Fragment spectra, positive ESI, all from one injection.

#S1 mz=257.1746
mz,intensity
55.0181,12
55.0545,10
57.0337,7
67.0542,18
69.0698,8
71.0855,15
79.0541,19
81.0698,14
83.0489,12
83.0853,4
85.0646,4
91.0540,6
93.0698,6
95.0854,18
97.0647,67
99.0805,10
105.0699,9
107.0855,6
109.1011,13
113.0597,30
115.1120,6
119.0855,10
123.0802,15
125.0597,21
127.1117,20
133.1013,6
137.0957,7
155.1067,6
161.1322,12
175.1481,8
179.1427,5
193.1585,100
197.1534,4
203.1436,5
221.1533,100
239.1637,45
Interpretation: Likely formula C14H24O4 ([M+H]+, ion C14H25O4+). Confidence 0.93. RT = 311 s.
Peaks:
  239.1637 C14H23O3+
  221.1533 C14H21O2+
  203.1436 C14H19O+
  197.1534 C12H21O2+
  193.1585 C13H21O+
  179.1427 C12H19O+
  175.1481 C13H19+
  161.1322 C12H17+
  155.1067 C9H15O2+
  137.0957 C9H13O+
  133.1013 C10H13+
  127.1117 C8H15O+
  125.0597 C7H9O2+
  123.0802 C8H11O+
  119.0855 C9H11+
  115.1120 C7H15O+
  113.0597 C6H9O2+
  109.1011 C8H13+
  107.0855 C8H11+
  105.0699 C8H9+
  99.0805 C6H11O+
  97.0647 C6H9O+
  95.0854 C7H11+
  93.0698 C7H9+
  91.0540 C7H7+
  83.0853 C6H11+
  83.0489 C5H7O+
  81.0698 C6H9+
  79.0541 C6H7+
  71.0855 C5H11+
  69.0698 C5H9+
  67.0542 C5H7+
  57.0337 C3H5O+
  55.0545 C4H7+
  55.0181 C3H3O+

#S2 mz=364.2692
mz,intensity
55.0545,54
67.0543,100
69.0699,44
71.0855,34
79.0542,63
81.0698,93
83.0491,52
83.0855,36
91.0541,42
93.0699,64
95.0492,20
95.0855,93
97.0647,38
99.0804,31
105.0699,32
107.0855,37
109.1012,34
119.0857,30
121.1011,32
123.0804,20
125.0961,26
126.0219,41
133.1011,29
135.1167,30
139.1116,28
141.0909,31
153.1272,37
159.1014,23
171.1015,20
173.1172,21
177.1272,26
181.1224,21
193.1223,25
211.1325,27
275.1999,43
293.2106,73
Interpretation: Likely formula C18H34O6 ([M+NH4]+, ion C18H38NO6+). Likely class: Fatty Acyls. Confidence 0.98. RT = 312 s.
Peaks:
  293.2106 C18H29O3+
  275.1999 C18H27O2+
  193.1223 C12H17O2+
  181.1224 C11H17O2+
  177.1272 C12H17O+
  173.1172 C9H17O3+
  171.1015 C9H15O3+
  159.1014 C8H15O3+
  153.1272 C10H17O+
  141.0909 C8H13O2+
  139.1116 C9H15O+
  135.1167 C10H15+
  133.1011 C10H13+
  125.0961 C8H13O+
  123.0804 C8H11O+
  121.1011 C9H13+
  119.0857 C9H11+
  109.1012 C8H13+
  107.0855 C8H11+
  105.0699 C8H9+
  99.0804 C6H11O+
  97.0647 C6H9O+
  95.0855 C7H11+
  95.0492 C6H7O+
  93.0699 C7H9+
  91.0541 C7H7+
  83.0855 C6H11+
  83.0491 C5H7O+
  81.0698 C6H9+
  79.0542 C6H7+
  71.0855 C5H11+
  69.0699 C5H9+
  67.0543 C5H7+
  55.0545 C4H7+

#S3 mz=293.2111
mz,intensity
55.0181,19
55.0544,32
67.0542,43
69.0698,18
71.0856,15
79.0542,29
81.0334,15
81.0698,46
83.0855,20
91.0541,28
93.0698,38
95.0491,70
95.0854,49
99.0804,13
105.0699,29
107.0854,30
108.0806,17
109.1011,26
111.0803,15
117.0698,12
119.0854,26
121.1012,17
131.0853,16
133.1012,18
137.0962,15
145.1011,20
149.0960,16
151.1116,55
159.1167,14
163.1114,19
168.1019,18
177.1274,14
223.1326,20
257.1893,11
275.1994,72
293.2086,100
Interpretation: Not annotated. RT = 312 s

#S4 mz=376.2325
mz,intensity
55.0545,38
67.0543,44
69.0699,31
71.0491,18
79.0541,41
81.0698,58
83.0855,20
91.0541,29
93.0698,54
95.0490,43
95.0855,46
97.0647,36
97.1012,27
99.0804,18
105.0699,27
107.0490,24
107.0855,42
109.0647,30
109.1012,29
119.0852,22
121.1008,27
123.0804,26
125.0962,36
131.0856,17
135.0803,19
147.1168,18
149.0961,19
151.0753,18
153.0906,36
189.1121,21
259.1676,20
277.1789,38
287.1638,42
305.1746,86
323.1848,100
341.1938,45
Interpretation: Likely formula C18H30O7 ([M+NH4]+, ion C18H34NO7+). Confidence 0.98. RT = 312 s.
Peaks:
  323.1848 C18H27O5+
  305.1746 C18H25O4+
  287.1638 C18H23O3+
  277.1789 C17H25O3+
  189.1121 C9H17O4+
  153.0906 C9H13O2+
  151.0753 C9H11O2+
  149.0961 C10H13O+
  147.1168 C11H15+
  135.0803 C9H11O+
  131.0856 C10H11+
  125.0962 C8H13O+
  123.0804 C8H11O+
  121.1008 C9H13+
  119.0852 C9H11+
  109.1012 C8H13+
  109.0647 C7H9O+
  107.0855 C8H11+
  107.0490 C7H7O+
  105.0699 C8H9+
  99.0804 C6H11O+
  97.1012 C7H13+
  97.0647 C6H9O+
  95.0855 C7H11+
  95.0490 C6H7O+
  93.0698 C7H9+
  91.0541 C7H7+
  83.0855 C6H11+
  81.0698 C6H9+
  79.0541 C6H7+
  71.0491 C4H7O+
  69.0699 C5H9+
  67.0543 C5H7+
  55.0545 C4H7+

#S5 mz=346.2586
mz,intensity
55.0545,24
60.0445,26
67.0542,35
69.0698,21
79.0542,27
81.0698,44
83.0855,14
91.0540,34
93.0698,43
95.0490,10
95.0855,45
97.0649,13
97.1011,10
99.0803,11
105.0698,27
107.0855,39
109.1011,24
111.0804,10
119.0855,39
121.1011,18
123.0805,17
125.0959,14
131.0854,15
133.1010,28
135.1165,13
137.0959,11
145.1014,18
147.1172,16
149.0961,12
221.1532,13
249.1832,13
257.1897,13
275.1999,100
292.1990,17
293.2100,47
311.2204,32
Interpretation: Composition C18H36NO5+; not identified further. Confidence 0.98. RT = 312 s.
Peaks:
  311.2204 C18H31O4+
  293.2100 C18H29O3+
  275.1999 C18H27O2+
  257.1897 C18H25O+
  149.0961 C10H13O+
  147.1172 C11H15+
  145.1014 C11H13+
  137.0959 C9H13O+
  135.1165 C10H15+
  133.1010 C10H13+
  131.0854 C10H11+
  125.0959 C8H13O+
  123.0805 C8H11O+
  121.1011 C9H13+
  119.0855 C9H11+
  111.0804 C7H11O+
  109.1011 C8H13+
  107.0855 C8H11+
  105.0698 C8H9+
  99.0803 C6H11O+
  97.1011 C7H13+
  97.0649 C6H9O+
  95.0855 C7H11+
  95.0490 C6H7O+
  93.0698 C7H9+
  91.0540 C7H7+
  83.0855 C6H11+
  81.0698 C6H9+
  79.0542 C6H7+
  69.0698 C5H9+
  67.0542 C5H7+
  55.0545 C4H7+

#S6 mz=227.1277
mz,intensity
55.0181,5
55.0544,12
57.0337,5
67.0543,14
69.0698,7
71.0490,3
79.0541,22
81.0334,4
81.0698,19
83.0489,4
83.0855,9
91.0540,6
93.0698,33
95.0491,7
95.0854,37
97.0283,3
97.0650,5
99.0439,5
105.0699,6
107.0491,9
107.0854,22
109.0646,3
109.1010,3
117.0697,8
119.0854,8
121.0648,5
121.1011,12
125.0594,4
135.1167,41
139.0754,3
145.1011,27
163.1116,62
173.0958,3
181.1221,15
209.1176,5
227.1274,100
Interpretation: Composition C12H19O4+; not identified further. Confidence 1.00. RT = 313 s.
Peaks:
  227.1274 C12H19O4+ (precursor)
  209.1176 C12H17O3+
  181.1221 C11H17O2+
  173.0958 C12H13O+
  163.1116 C11H15O+
  145.1011 C11H13+
  139.0754 C8H11O2+
  135.1167 C10H15+
  125.0594 C7H9O2+
  121.1011 C9H13+
  121.0648 C8H9O+
  119.0854 C9H11+
  117.0697 C9H9+
  109.1010 C8H13+
  109.0646 C7H9O+
  107.0854 C8H11+
  107.0491 C7H7O+
  105.0699 C8H9+
  99.0439 C5H7O2+
  97.0650 C6H9O+
  97.0283 C5H5O2+
  95.0854 C7H11+
  95.0491 C6H7O+
  93.0698 C7H9+
  91.0540 C7H7+
  83.0855 C6H11+
  83.0489 C5H7O+
  81.0698 C6H9+
  81.0334 C5H5O+
  79.0541 C6H7+
  71.0490 C4H7O+
  69.0698 C5H9+
  67.0543 C5H7+
  57.0337 C3H5O+
  55.0544 C4H7+
  55.0181 C3H3O+

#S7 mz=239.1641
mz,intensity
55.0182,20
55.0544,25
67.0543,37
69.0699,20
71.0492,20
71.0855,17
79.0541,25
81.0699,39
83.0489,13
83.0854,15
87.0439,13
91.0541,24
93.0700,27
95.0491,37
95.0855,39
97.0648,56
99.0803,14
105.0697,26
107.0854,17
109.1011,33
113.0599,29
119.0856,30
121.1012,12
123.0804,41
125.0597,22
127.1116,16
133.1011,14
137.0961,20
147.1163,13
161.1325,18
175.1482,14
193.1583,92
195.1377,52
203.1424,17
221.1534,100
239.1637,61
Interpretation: Composition C14H23O3+; not identified further. Confidence 1.00. Co-elutes with S1, which gives this ion as a fragment: possibly formed in the source. RT = 314 s.
Peaks:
  239.1637 C14H23O3+ (precursor)
  221.1534 C14H21O2+
  203.1424 C14H19O+
  195.1377 C12H19O2+
  193.1583 C13H21O+
  175.1482 C13H19+
  161.1325 C12H17+
  147.1163 C11H15+
  137.0961 C9H13O+
  133.1011 C10H13+
  127.1116 C8H15O+
  125.0597 C7H9O2+
  123.0804 C8H11O+
  121.1012 C9H13+
  119.0856 C9H11+
  113.0599 C6H9O2+
  109.1011 C8H13+
  107.0854 C8H11+
  105.0697 C8H9+
  99.0803 C6H11O+
  97.0648 C6H9O+
  95.0855 C7H11+
  95.0491 C6H7O+
  93.0700 C7H9+
  91.0541 C7H7+
  87.0439 C4H7O2+
  83.0854 C6H11+
  83.0489 C5H7O+
  81.0699 C6H9+
  79.0541 C6H7+
  71.0855 C5H11+
  71.0492 C4H7O+
  69.0699 C5H9+
  67.0543 C5H7+
  55.0544 C4H7+
  55.0182 C3H3O+

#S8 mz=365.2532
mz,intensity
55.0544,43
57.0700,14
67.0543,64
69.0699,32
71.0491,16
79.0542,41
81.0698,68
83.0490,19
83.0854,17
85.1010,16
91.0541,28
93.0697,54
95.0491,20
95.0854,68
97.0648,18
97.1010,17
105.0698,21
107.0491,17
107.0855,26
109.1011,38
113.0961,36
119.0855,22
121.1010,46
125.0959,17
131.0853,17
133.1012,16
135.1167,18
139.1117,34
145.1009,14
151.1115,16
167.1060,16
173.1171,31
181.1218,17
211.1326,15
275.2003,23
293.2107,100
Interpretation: Likely formula C18H36O7 ([M+H]+, ion C18H37O7+). Confidence 0.99. RT = 316 s.
Peaks:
  293.2107 C18H29O3+
  275.2003 C18H27O2+
  181.1218 C11H17O2+
  173.1171 C9H17O3+
  167.1060 C10H15O2+
  151.1115 C10H15O+
  145.1009 C11H13+
  139.1117 C9H15O+
  135.1167 C10H15+
  133.1012 C10H13+
  131.0853 C10H11+
  125.0959 C8H13O+
  121.1010 C9H13+
  119.0855 C9H11+
  113.0961 C7H13O+
  109.1011 C8H13+
  107.0855 C8H11+
  107.0491 C7H7O+
  105.0698 C8H9+
  97.1010 C7H13+
  97.0648 C6H9O+
  95.0854 C7H11+
  95.0491 C6H7O+
  93.0697 C7H9+
  91.0541 C7H7+
  85.1010 C6H13+
  83.0854 C6H11+
  83.0490 C5H7O+
  81.0698 C6H9+
  79.0542 C6H7+
  71.0491 C4H7O+
  69.0699 C5H9+
  67.0543 C5H7+
  57.0700 C4H9+
  55.0544 C4H7+
Ranked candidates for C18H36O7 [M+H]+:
  CCCCCC(O)C(O)C(O)C(O)C(O)CCCCCCCC(=O)O (in silico), p=0.08
  9,10,12,13,18-pentahydroxyoctadecanoic acid, O=C(O)CCCCCCCC(O)C(O)CC(O)C(O)CCCCCO, p=0.04
  none of these, p=0.88

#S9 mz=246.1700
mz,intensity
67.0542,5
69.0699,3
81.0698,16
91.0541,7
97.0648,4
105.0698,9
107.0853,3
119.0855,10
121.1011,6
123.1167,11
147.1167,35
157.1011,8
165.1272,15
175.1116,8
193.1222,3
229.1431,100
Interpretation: Composition C12H24NO4+; not identified further. Likely class: Fatty Acyls. Confidence 1.00. RT = 318 s.
Peaks:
  229.1431 C12H21O4+
  175.1116 C12H15O+
  165.1272 C11H17O+
  157.1011 C12H13+
  147.1167 C11H15+
  123.1167 C9H15+
  121.1011 C9H13+
  119.0855 C9H11+
  105.0698 C8H9+
  91.0541 C7H7+
  81.0698 C6H9+
  67.0542 C5H7+

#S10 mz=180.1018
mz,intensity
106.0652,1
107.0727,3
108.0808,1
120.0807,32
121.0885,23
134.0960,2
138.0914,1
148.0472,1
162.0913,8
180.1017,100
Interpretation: Composition C10H14NO2+; not identified further. Likely class: Pyridines and derivatives. Confidence 1.00. RT = 318 s.
Peaks:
  180.1017 C10H14NO2+ (precursor)
  162.0913 C10H12NO+
  134.0960 C9H12N+
  121.0885 C8H11N+•
  120.0807 C8H10N+

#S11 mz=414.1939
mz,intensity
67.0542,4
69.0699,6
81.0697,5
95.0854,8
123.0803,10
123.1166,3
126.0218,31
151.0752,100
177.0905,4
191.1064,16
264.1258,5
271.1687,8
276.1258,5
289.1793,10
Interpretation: Likely formula C20H31NO6S ([M+H]+, ion C20H32NO6S+). Likely class: Benzopyrans. Confidence 0.97. RT = 318 s.
Peaks:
  289.1793 C18H25O3+
  276.1258 C12H22NO4S+
  271.1687 C18H23O2+
  264.1258 C11H22NO4S+
  191.1064 C12H15O2+
  151.0752 C9H11O2+
  126.0218 C2H8NO3S+
  123.0803 C8H11O+
  95.0854 C7H11+
  81.0697 C6H9+
  69.0699 C5H9+
Ranked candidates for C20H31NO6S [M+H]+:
  Cc1c(O)cc2c(c1C)OC(C)(CCCC(C)C(=O)NCCS(=O)(=O)O)CC2 (in silico), p=0.21
  none of these, p=0.79

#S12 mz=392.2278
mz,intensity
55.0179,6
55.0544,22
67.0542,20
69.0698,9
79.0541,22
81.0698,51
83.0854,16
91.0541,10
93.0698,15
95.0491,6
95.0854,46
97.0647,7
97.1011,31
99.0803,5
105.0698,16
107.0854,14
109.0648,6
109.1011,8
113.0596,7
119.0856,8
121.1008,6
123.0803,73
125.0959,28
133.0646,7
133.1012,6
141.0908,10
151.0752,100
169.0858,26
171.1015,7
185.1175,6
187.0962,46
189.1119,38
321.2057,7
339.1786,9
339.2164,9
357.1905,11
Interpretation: Likely formula C18H30O8 ([M+NH4]+, ion C18H34NO8+). Confidence 0.88. RT = 318 s.
Peaks:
  357.1905 C18H29O7+
  189.1119 C9H17O4+
  187.0962 C9H15O4+
  185.1175 C10H17O3+
  171.1015 C9H15O3+
  169.0858 C9H13O3+
  151.0752 C9H11O2+
  141.0908 C8H13O2+
  133.1012 C10H13+
  133.0646 C9H9O+
  125.0959 C8H13O+
  123.0803 C8H11O+
  121.1008 C9H13+
  119.0856 C9H11+
  113.0596 C6H9O2+
  109.1011 C8H13+
  109.0648 C7H9O+
  107.0854 C8H11+
  105.0698 C8H9+
  99.0803 C6H11O+
  97.1011 C7H13+
  97.0647 C6H9O+
  95.0854 C7H11+
  95.0491 C6H7O+
  93.0698 C7H9+
  91.0541 C7H7+
  83.0854 C6H11+
  81.0698 C6H9+
  79.0541 C6H7+
  69.0698 C5H9+
  67.0542 C5H7+
  55.0544 C4H7+
  55.0179 C3H3O+
Ranked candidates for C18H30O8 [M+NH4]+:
  9-(8-carboxyoctanoylperoxy)-9-oxononanoic acid, O=C(O)CCCCCCCC(=O)OOC(=O)CCCCCCCC(=O)O, p=0.15
  none of these, p=0.85

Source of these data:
Organism or sample type: Mus musculus
Acquired on: Q Exactive
Study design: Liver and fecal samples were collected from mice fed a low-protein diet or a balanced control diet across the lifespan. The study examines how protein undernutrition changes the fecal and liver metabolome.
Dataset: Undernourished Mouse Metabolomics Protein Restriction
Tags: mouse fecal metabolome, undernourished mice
